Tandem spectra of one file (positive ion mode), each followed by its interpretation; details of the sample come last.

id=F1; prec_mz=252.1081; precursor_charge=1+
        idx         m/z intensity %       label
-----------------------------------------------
          1     56.0504         8.6 C3H6N+ (loss of C6H12O7)
          2     68.0503         4.4 C4H6N+ (loss of C5H12O7)
          3     87.0321         7.7
          4     98.0605        10.3 C5H8NO+ (loss of C4H10O6)
          5    102.0556         7.2 C4H8NO2+ (loss of C5H10O5)
          6    120.0657         4.2 C4H10NO3+ (loss of C5H8O4)
          7    144.0657        54.7 C6H10NO3+ (loss of C3H8O4)
          8    170.0814        19.3 C8H12NO3+ (loss of CH6O4)
          9    186.0766         7.7 C8H12NO4+ (loss of CH6O3)
         10    188.0916         5.0 C8H14NO4+ (loss of CH2O2 + H2O)
         11    198.0761        11.8 C9H12NO4+ (loss of 3 H2O)
         12    216.0868       100.0 C9H14NO5+ (loss of 2 H2O)
         13    234.0974        78.2 C9H16NO6+ (loss of H2O)
         14    252.1094        11.9 C9H18NO7+ (precursor)
END
Ion C9H18NO7+, likely [M+H]+ of C9H17NO7; structure open. Class: Carboxylic acids and derivatives. Estimated probability 0.99. RT 575 s.
Possible structures for C9H17NO7 [M+H]+ (probability): 0.05 CC(O)C(O)C(O)C(=O)NC(C)(CO)C(=O)O; 0.05 CC(O)C(NC(C=O)C(O)C(O)CO)C(=O)O (in silico); 0.90 none of these

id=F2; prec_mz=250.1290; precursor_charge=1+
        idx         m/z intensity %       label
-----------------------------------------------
          1     55.0551         9.0 C4H7+ (loss of C6H13NO6)
          2     84.0816         4.0 C5H10N+ (loss of C5H10O6)
          3    100.0761         4.0
          4    101.0602         4.7 C5H9O2+ (loss of C5H11NO4)
          5    118.0865         3.7
          6    196.0968         8.4 C10H14NO3+ (loss of 3 H2O)
          7    204.1233         3.8
          8    214.1072        12.1 C10H16NO4+ (loss of 2 H2O)
          9    232.1181       100.0 C10H18NO5+ (loss of H2O)
         10    250.1286        64.7 C10H20NO6+ (precursor)
END
Ion C10H20NO6+, likely [M+H]+ of C10H19NO6; structure open. Estimated probability 0.97. RT 636 s.
Possible structures for C10H19NO6 [M+H]+ (probability): 0.22 O=C(O)CCCCNCC1(O)OCC(O)C1O; 0.07 O=C(O)CCCCNCC(=O)C(O)C(O)CO (in silico); 0.71 none of these

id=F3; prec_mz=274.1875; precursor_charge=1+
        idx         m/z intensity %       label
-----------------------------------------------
          1     60.0564         6.0
          2     70.0659        48.6    C4H8N+
          3     72.0815         3.7   C4H10N+
          4     95.0611         2.7
          5    112.0872         3.4 C5H10N3+ (loss of C6H14N2O3)
          6    141.0663         2.0
          7    142.0694         1.9
          8    157.1085         1.8 C6H13N4O+ (loss of C5H11NO2)
          9    175.1192        13.7 C6H15N4O2+ (loss of C5H9NO)
         10    215.1394         4.3 C10H19N2O3+ (loss of CH5N3)
         11    233.0637         6.2
         12    238.1195         2.9
         13    257.1611         9.4 C11H21N4O3+ (loss of NH3)
         14    274.1873       100.0 C11H24N5O3+ (precursor)
END
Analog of 2-(2-amino-5-carbamimidamidopentanamido)-3-methylpentanoic acid (CCC(C)C(NC(=O)C(N)CCCN=C(N)N)C(=O)O); mass difference -14.0157, -CH2. (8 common, 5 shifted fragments) That gives C11H23N5O3 ([M+H]+). The link is tentative. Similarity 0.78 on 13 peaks. RT 644 s.

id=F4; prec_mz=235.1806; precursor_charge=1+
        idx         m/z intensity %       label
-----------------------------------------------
          1     58.0660         5.7 C3H8N+ (loss of C11H15NO)
          2     86.0971       100.0 C5H12N+ (loss of C9H11NO)
          3    235.1806        52.8 C14H23N2O+ (precursor)
END
Ion C14H23N2O+, likely [M+H]+ of C14H22N2O; structure open. Estimated probability 0.99. RT 645 s.

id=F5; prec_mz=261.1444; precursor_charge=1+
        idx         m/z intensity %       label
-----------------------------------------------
          1     56.0504         4.5    C3H6N+
          2     69.0707        14.1 C5H9+ (loss of C6H12N2O5)
          3     84.0451        32.9 C4H6NO+ (loss of C7H15NO4)
          4     86.0971       100.0 C5H12N+ (loss of C6H9NO5)
          5    102.0556         4.7 C4H8NO2+ (loss of C7H13NO3)
          6    129.0663         5.8 C5H9N2O2+ (loss of C6H12O3)
          7    132.1021        17.6 C6H14NO2+ (loss of C5H7NO3)
          8    148.0605        17.0 C5H10NO4+ (loss of C6H11NO)
          9    197.1285        58.9 C10H17N2O2+ (loss of CH2O2 + H2O)
         10    225.1234         4.8 C11H17N2O3+ (loss of 2 H2O)
         11    243.1341        50.9 C11H19N2O4+ (loss of H2O)
         12    261.1442        31.8 C11H21N2O5+ (precursor)
END
Ion C11H21N2O5+, likely [M+H]+ of C11H20N2O5; structure open. Class: Carboxylic acids and derivatives. Estimated probability 0.97. RT 562 s.
Possible structures for C11H20N2O5 [M+H]+ (probability): 0.43 glutamylisoleucine, CCC(C)C(NC(=O)C(N)CCC(=O)O)C(=O)O; 0.03 Glu-Leu, CC(C)CC(NC(=O)C(N)CCC(=O)O)C(=O)O; 0.03 gamma-Glu-Ile, CCC(C)C(NC(=O)CCC(N)C(=O)O)C(=O)O; 0.51 none of these

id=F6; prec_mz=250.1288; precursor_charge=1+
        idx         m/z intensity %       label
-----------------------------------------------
          1     55.0551        10.2 C4H7+ (loss of C6H13NO6)
          2     56.0503         2.4
          3     59.0500         2.9
          4     84.0813         4.9 C5H10N+ (loss of C5H10O6)
          5     97.0290         2.9
          6    100.0764         5.4 C5H10NO+ (loss of C5H10O5)
          7    101.0602         4.2 C5H9O2+ (loss of C5H11NO4)
          8    196.0966        10.0 C10H14NO3+ (loss of 3 H2O)
          9    214.1075        13.8 C10H16NO4+ (loss of 2 H2O)
         10    232.1180       100.0 C10H18NO5+ (loss of H2O)
         11    250.1285        41.3 C10H20NO6+ (precursor)
END
Ion C10H20NO6+, likely [M+H]+ of C10H19NO6; structure open. Estimated probability 0.98. RT 656 s.
Possible structures for C10H19NO6 [M+H]+ (probability): 0.22 O=C(O)CCCCNCC1(O)OCC(O)C1O; 0.07 O=C(O)CCCCNCC(=O)C(O)C(O)CO (in silico); 0.71 none of these

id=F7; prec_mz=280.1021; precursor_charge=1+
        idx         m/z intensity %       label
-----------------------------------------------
          1     81.0342         9.9 C5H5O+ (loss of C5H13NO7)
          2     84.0451        13.5 C4H6NO+ (loss of C6H12O7)
          3     85.0291         5.4 C4H5O2+ (loss of C6H13NO6)
          4     87.0322        11.3
          5     97.0290        12.3 C5H5O2+ (loss of C5H13NO6)
          6     98.0604         4.5 C5H8NO+ (loss of C5H10O7)
          7    130.0500         6.3 C5H8NO3+ (loss of C5H10O5)
          8    131.0577         5.2
          9    180.0654        19.3 C9H10NO3+ (loss of CH8O5)
         10    216.0869        12.9 C9H14NO5+ (loss of CH2O2 + H2O)
         11    226.0710        24.2 C10H12NO5+ (loss of 3 H2O)
         12    244.0815        37.3 C10H14NO6+ (loss of 2 H2O)
         13    262.0921       100.0 C10H16NO7+ (loss of H2O)
         14    280.1026        14.2 C10H18NO8+ (precursor)
END
Ion C10H18NO8+, likely [M+H]+ of C10H17NO8; structure open. Class: Carboxylic acids and derivatives. Estimated probability 0.97. RT 705 s.
Possible structures for C10H17NO8 [M+H]+ (probability): 0.07 O=C(O)CCC(NCC1(O)OCC(O)C1O)C(=O)O (in silico); 0.04 O=C(O)CCC(NCC(=O)C(O)C(O)CO)C(=O)O (in silico); 0.04 NC(CCC(=O)O)C(=O)OCC1OC(O)C(O)C1O; 0.85 none of these

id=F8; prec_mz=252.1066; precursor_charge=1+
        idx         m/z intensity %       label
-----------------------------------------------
          1     56.0504         9.7 C3H6N+ (loss of C6H12O7)
          2     74.0610         5.7 C3H8NO+ (loss of C6H10O6)
          3     87.0322         9.0
          4     98.0607        12.9 C5H8NO+ (loss of C4H10O6)
          5    102.0557         6.6 C4H8NO2+ (loss of C5H10O5)
          6    110.0607         4.7 C6H8NO+ (loss of C3H10O6)
          7    144.0657        45.6 C6H10NO3+ (loss of C3H8O4)
          8    170.0814        20.9 C8H12NO3+ (loss of CH6O4)
          9    186.0759         7.0 C8H12NO4+ (loss of CH6O3)
         10    188.0920         7.3 C8H14NO4+ (loss of CH2O2 + H2O)
         11    198.0762        13.6 C9H12NO4+ (loss of 3 H2O)
         12    216.0869       100.0 C9H14NO5+ (loss of 2 H2O)
         13    234.0973        77.8 C9H16NO6+ (loss of H2O)
         14    252.1052        12.9
END
Ion C9H18NO7+, likely [M+H]+ of C9H17NO7; structure open. Class: Carboxylic acids and derivatives. Estimated probability 0.99. RT 573 s.
Possible structures for C9H17NO7 [M+H]+ (probability): 0.05 CC(O)C(O)C(O)C(=O)NC(C)(CO)C(=O)O; 0.05 CC(O)C(NC(C=O)C(O)C(O)CO)C(=O)O (in silico); 0.90 none of these

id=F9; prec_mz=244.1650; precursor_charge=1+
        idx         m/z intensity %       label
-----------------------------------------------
          1     56.0504         4.2 C3H6N+ (loss of C8H16N2O3)
          2     70.0659        10.3 C4H8N+ (loss of C7H14N2O3)
          3     84.0815       100.0 C5H10N+ (loss of C6H12N2O3)
          4    100.0764         3.2 C5H10NO+ (loss of C6H12N2O2)
          5    101.1078        13.5 C5H13N2+ (loss of C6H9NO3)
          6    116.0708         6.2 C5H10NO2+ (loss of C6H12N2O)
          7    129.1023        12.7 C6H13N2O+ (loss of C5H9NO2)
          8    147.1131         8.4 C6H15N2O2+ (loss of C5H7NO)
          9    203.0524         6.8
         10    209.1284         3.2 C11H17N2O2+ (loss of H2O + NH3)
         11    226.1553         7.2 C11H20N3O2+ (loss of H2O)
         12    227.1386         7.7 C11H19N2O3+ (loss of NH3)
         13    244.1657        54.2 C11H22N3O3+ (precursor)
END
Level 3: C11H21N3O3 | [M+H]+ | Lysylproline or isomer | NCCCCC(N)C(=O)N1CCCC1C(=O)O. (Organic acids and derivatives > Carboxylic acids and derivatives). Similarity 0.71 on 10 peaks. RT 698 s.

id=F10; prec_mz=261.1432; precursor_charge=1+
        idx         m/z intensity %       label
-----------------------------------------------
          1     56.0504         9.1    C3H6N+
          2     69.0707         9.2 C5H9+ (loss of C6H12N2O5)
          3     84.0450        49.5 C4H6NO+ (loss of C7H15NO4)
          4     86.0971       100.0 C5H12N+ (loss of C6H9NO5)
          5    102.0558         5.9 C4H8NO2+ (loss of C7H13NO3)
          6    129.0658         9.1 C5H9N2O2+ (loss of C6H12O3)
          7    132.1019        30.6 C6H14NO2+ (loss of C5H7NO3)
          8    147.1133         2.1
          9    148.0604        19.7 C5H10NO4+ (loss of C6H11NO)
         10    188.0708         5.5
         11    197.1285        88.9 C10H17N2O2+ (loss of CH2O2 + H2O)
         12    225.1233         6.6 C11H17N2O3+ (loss of 2 H2O)
         13    243.1339        82.2 C11H19N2O4+ (loss of H2O)
         14    261.1443        26.7 C11H21N2O5+ (precursor)
END
Ion C11H21N2O5+, likely [M+H]+ of C11H20N2O5; structure open. Class: Carboxylic acids and derivatives. Estimated probability 0.97. RT 553 s.
Possible structures for C11H20N2O5 [M+H]+ (probability): 0.43 glutamylisoleucine, CCC(C)C(NC(=O)C(N)CCC(=O)O)C(=O)O; 0.03 Glu-Leu, CC(C)CC(NC(=O)C(N)CCC(=O)O)C(=O)O; 0.03 gamma-Glu-Ile, CCC(C)C(NC(=O)CCC(N)C(=O)O)C(=O)O; 0.51 none of these

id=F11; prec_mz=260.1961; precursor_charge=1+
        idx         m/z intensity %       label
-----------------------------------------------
          1     56.0504         5.8    C3H6N+
          2     84.0815       100.0 C5H10N+ (loss of C7H16N2O3)
          3     86.0971         3.2 C5H12N+ (loss of C7H14N2O3)
          4    101.1078         4.9 C5H13N2+ (loss of C7H13NO3)
          5    129.1023        18.5 C6H13N2O+ (loss of C6H13NO2)
          6    130.0865         2.3 C6H12NO2+ (loss of C6H14N2O)
          7    147.1129        11.8 C6H15N2O2+ (loss of C6H11NO)
          8    243.1706        18.7 C12H23N2O3+ (loss of NH3)
          9    260.1967        63.1 C12H26N3O3+ (precursor)
END
C12H25N3O3, seen as [M+H]+. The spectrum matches H-Lys-Leu-OH, CC(C)CC(NC(=O)C(N)CCCCN)C(=O)O (MSI level 2). Isomers are not excluded. Compound class: Organic acids and derivatives > Carboxylic acids and derivatives. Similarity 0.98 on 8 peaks. RT 583 s.

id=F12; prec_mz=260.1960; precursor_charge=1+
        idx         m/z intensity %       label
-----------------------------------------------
          1     56.0504         5.1    C3H6N+
          2     67.0550         2.6 C5H7+ (loss of C7H19N3O3)
          3     84.0815       100.0 C5H10N+ (loss of C7H16N2O3)
          4     86.0969         2.3 C5H12N+ (loss of C7H14N2O3)
          5    101.1078         4.4 C5H13N2+ (loss of C7H13NO3)
          6    129.1024        21.7 C6H13N2O+ (loss of C6H13NO2)
          7    130.0863         2.1 C6H12NO2+ (loss of C6H14N2O)
          8    147.1129        14.8 C6H15N2O2+ (loss of C6H11NO)
          9    243.1704        17.9 C12H23N2O3+ (loss of NH3)
         10    260.1969        61.9 C12H26N3O3+ (precursor)
END
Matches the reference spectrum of H-Lys-Leu-OH. Formula C12H25N3O3, ion [M+H]+, structure CC(C)CC(NC(=O)C(N)CCCCN)C(=O)O. A positional isomer or stereoisomer could give the same spectrum. Belongs to Organic acids and derivatives / Carboxylic acids and derivatives. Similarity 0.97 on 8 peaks. RT 599 s.

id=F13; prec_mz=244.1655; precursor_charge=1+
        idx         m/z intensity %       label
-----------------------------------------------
          1     56.0503         4.8 C3H6N+ (loss of C8H16N2O3)
          2     70.0659        10.1 C4H8N+ (loss of C7H14N2O3)
          3     84.0814       100.0 C5H10N+ (loss of C6H12N2O3)
          4    100.0761         2.2 C5H10NO+ (loss of C6H12N2O2)
          5    101.1078        12.6 C5H13N2+ (loss of C6H9NO3)
          6    116.0709         6.4 C5H10NO2+ (loss of C6H12N2O)
          7    129.1025        14.2 C6H13N2O+ (loss of C5H9NO2)
          8    147.1129         9.0 C6H15N2O2+ (loss of C5H7NO)
          9    203.0520         3.4
         10    209.1291         3.3 C11H17N2O2+ (loss of H2O + NH3)
         11    226.1544         7.8 C11H20N3O2+ (loss of H2O)
         12    227.1387         7.8 C11H19N2O3+ (loss of NH3)
         13    244.1657        52.7 C11H22N3O3+ (precursor)
END
[M+H]+ of C11H21N3O3. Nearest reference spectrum Lysylproline, NCCCCC(N)C(=O)N1CCCC1C(=O)O; the fit is partial, so an isomer is as likely. Belongs to Organic acids and derivatives / Carboxylic acids and derivatives. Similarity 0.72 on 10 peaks. RT 700 s.

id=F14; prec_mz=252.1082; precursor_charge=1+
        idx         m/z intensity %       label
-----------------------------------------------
          1     56.0504         8.3 C3H6N+ (loss of C6H12O7)
          2     86.0606         3.6
          3     87.0322         9.1
          4     98.0605         9.9 C5H8NO+ (loss of C4H10O6)
          5    102.0555         8.7 C4H8NO2+ (loss of C5H10O5)
          6    120.0660         3.7
          7    144.0657        45.3 C6H10NO3+ (loss of C3H8O4)
          8    170.0818        20.4 C8H12NO3+ (loss of CH6O4)
          9    186.0763         6.7 C8H12NO4+ (loss of CH6O3)
         10    188.0920         6.3 C8H14NO4+ (loss of CH2O2 + H2O)
         11    198.0759        15.9 C9H12NO4+ (loss of 3 H2O)
         12    216.0869       100.0 C9H14NO5+ (loss of 2 H2O)
         13    234.0974        75.7 C9H16NO6+ (loss of H2O)
         14    252.1049        12.1
END
Ion C9H18NO7+, likely [M+H]+ of C9H17NO7; structure open. Class: Carboxylic acids and derivatives. Estimated probability 0.99. RT 589 s.
Possible structures for C9H17NO7 [M+H]+ (probability): 0.05 CC(O)C(O)C(O)C(=O)NC(C)(CO)C(=O)O; 0.05 CC(O)C(NC(C=O)C(O)C(O)CO)C(=O)O (in silico); 0.90 none of these

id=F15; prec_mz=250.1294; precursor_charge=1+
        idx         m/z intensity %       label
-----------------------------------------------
          1     55.0552         8.4 C4H7+ (loss of C6H13NO6)
          2     84.0815         4.5 C5H10N+ (loss of C5H10O6)
          3    100.0763         5.2 C5H10NO+ (loss of C5H10O5)
          4    101.0602         3.6
          5    196.0972         9.5 C10H14NO3+ (loss of 3 H2O)
          6    214.1072        11.3 C10H16NO4+ (loss of 2 H2O)
          7    232.1181       100.0 C10H18NO5+ (loss of H2O)
          8    250.1286        38.9 C10H20NO6+ (precursor)
END
Ion C10H20NO6+, likely [M+H]+ of C10H19NO6; structure open. Estimated probability 0.99. RT 660 s.
Possible structures for C10H19NO6 [M+H]+ (probability): 0.22 O=C(O)CCCCNCC1(O)OCC(O)C1O; 0.07 O=C(O)CCCCNCC(=O)C(O)C(O)CO (in silico); 0.71 none of these

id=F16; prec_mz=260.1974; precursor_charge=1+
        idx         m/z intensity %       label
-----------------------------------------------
          1     56.0504         5.4    C3H6N+
          2     84.0815       100.0 C5H10N+ (loss of C7H16N2O3)
          3    101.1080         4.1 C5H13N2+ (loss of C7H13NO3)
          4    129.1025        21.5 C6H13N2O+ (loss of C6H13NO2)
          5    130.0869         2.5 C6H12NO2+ (loss of C6H14N2O)
          6    147.1129        16.6 C6H15N2O2+ (loss of C6H11NO)
          7    243.1706        18.7 C12H23N2O3+ (loss of NH3)
          8    260.1971        66.0 C12H26N3O3+ (precursor)
END
[M+H]+ of H-Lys-Leu-OH (C12H25N3O3); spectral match. C(CN)CCC(N)C(=O)NC(CC(C)C)C(=O)O Stereochemistry is not determined. (Organic acids and derivatives > Carboxylic acids and derivatives). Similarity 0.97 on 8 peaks. RT 586 s.

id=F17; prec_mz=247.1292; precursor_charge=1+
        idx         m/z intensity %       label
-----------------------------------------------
          1     69.0707         7.3 C5H9+ (loss of C5H10N2O5)
          2     72.0816        17.2 C4H10N+ (loss of C6H9NO5)
          3     84.0451        10.3 C4H6NO+ (loss of C6H13NO4)
          4     84.0814         2.7
          5     86.0971       100.0 C5H12N+ (loss of C5H7NO5)
          6    118.0865        18.6 C5H12NO2+ (loss of C5H7NO3)
          7    124.0871         5.8
          8    130.0499         2.9
          9    184.0971         4.5 C9H14NO3+ (loss of CH5NO2)
         10    230.1021         4.6 C10H16NO5+ (loss of NH3)
         11    247.1286        40.5 C10H19N2O5+ (precursor)
END
Ion C10H19N2O5+, likely [M+H]+ of C10H18N2O5; structure open. Class: Carboxylic acids and derivatives. Estimated probability 0.95. RT 587 s.
Possible structures for C10H18N2O5 [M+H]+ (probability): 0.14 Ile-Asp, CCC(C)C(N)C(=O)NC(CC(=O)O)C(=O)O; 0.12 Leu-Asp, CC(C)CC(N)C(=O)NC(CC(=O)O)C(=O)O; 0.03 Asp-Ile, CCC(C)C(NC(=O)C(N)CC(=O)O)C(=O)O; 0.71 none of these

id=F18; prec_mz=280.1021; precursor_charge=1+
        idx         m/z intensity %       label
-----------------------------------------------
          1     68.0502         4.9    C4H6N+
          2     81.0342        11.6 C5H5O+ (loss of C5H13NO7)
          3     84.0451        11.9 C4H6NO+ (loss of C6H12O7)
          4     85.0291         7.0 C4H5O2+ (loss of C6H13NO6)
          5     87.0322         9.5
          6     97.0289        11.6 C5H5O2+ (loss of C5H13NO6)
          7    130.0501         6.1 C5H8NO3+ (loss of C5H10O5)
          8    180.0657        18.5 C9H10NO3+ (loss of CH8O5)
          9    216.0871        10.0 C9H14NO5+ (loss of CH2O2 + H2O)
         10    218.0659         5.2 C8H12NO6+ (loss of C2H6O2)
         11    226.0711        26.9 C10H12NO5+ (loss of 3 H2O)
         12    244.0815        38.5 C10H14NO6+ (loss of 2 H2O)
         13    262.0922       100.0 C10H16NO7+ (loss of H2O)
         14    280.1028        14.1 C10H18NO8+ (precursor)
END
Ion C10H18NO8+, likely [M+H]+ of C10H17NO8; structure open. Class: Carboxylic acids and derivatives. Estimated probability 0.96. RT 700 s.
Possible structures for C10H17NO8 [M+H]+ (probability): 0.07 O=C(O)CCC(NCC1(O)OCC(O)C1O)C(=O)O (in silico); 0.04 O=C(O)CCC(NCC(=O)C(O)C(O)CO)C(=O)O (in silico); 0.04 NC(CCC(=O)O)C(=O)OCC1OC(O)C(O)C1O; 0.85 none of these

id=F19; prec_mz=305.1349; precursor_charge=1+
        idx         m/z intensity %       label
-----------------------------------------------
          1     95.0607         3.2   C5H7N2+
          2    107.0611         2.7 C6H7N2+ (loss of C6H14O7)
          3    108.0685         3.0  C6H8N2+•
          4    121.0764         2.2 C7H9N2+ (loss of C5H12O7)
          5    123.0555         5.7 C6H7N2O+ (loss of C6H14O6)
          6    124.0633         1.5 C6H8N2O+•
          7    137.0710         5.6 C7H9N2O+ (loss of C5H12O6)
          8    149.0714         1.6 C8H9N2O+ (loss of C4H12O6)
          9    215.1024         6.8 C9H15N2O4+ (loss of C3H6O3)
         10    227.1031         6.3 C10H15N2O4+ (loss of C2H6O3)
         11    251.1026         1.7 C12H15N2O4+ (loss of 3 H2O)
         12    269.1122         3.8
         13    287.1243         8.9 C12H19N2O6+ (loss of H2O)
         14    305.1342       100.0 C12H21N2O7+ (precursor)
END
Ion formula probably C12H21N2O7+. Class: Diazines. Estimated probability 0.54. RT 614 s.
Possible structures for C12H20N2O7 [M+H]+ (probability): 0.22 Deoxyfructosazine, OCC(O)C(O)Cc1cnc(C(O)C(O)C(O)CO)cn1; 0.20 OCC(O)C(O)Cc1cncc(C(O)C(O)C(O)CO)n1; 0.58 none of these

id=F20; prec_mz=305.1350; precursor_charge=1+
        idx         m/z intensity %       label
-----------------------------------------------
          1     68.0504         1.5    C4H6N+
          2     95.0609         3.3   C5H7N2+
          3    107.0610         1.7 C6H7N2+ (loss of C6H14O7)
          4    108.0685         2.7  C6H8N2+•
          5    121.0759         2.4 C7H9N2+ (loss of C5H12O7)
          6    123.0556         6.5 C6H7N2O+ (loss of C6H14O6)
          7    124.0635         1.9 C6H8N2O+•
          8    137.0708         6.6 C7H9N2O+ (loss of C5H12O6)
          9    151.0865         1.6 C8H11N2O+ (loss of C4H10O6)
         10    215.1026         9.2 C9H15N2O4+ (loss of C3H6O3)
         11    227.1033         2.9 C10H15N2O4+ (loss of C2H6O3)
         12    269.1133         2.7 C12H17N2O5+ (loss of 2 H2O)
         13    287.1232         6.0 C12H19N2O6+ (loss of H2O)
         14    305.1341       100.0 C12H21N2O7+ (precursor)
END
Ion formula probably C12H21N2O7+. Class: Diazines. Estimated probability 0.54. RT 618 s.
Possible structures for C12H20N2O7 [M+H]+ (probability): 0.22 Deoxyfructosazine, OCC(O)C(O)Cc1cnc(C(O)C(O)C(O)CO)cn1; 0.20 OCC(O)C(O)Cc1cncc(C(O)C(O)C(O)CO)n1; 0.58 none of these

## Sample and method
Organism: Homo sapiens
MS platform: Thermo Q Exactive HF hybrid Orbitrap
This injection: clinical group: peanut allergic; material: feces; allergic infant: Allergic 8 yrs; chromatography: HILIC; SeQuant ZIC-pHILIC (150 x 2.1 mm,5um)
Title: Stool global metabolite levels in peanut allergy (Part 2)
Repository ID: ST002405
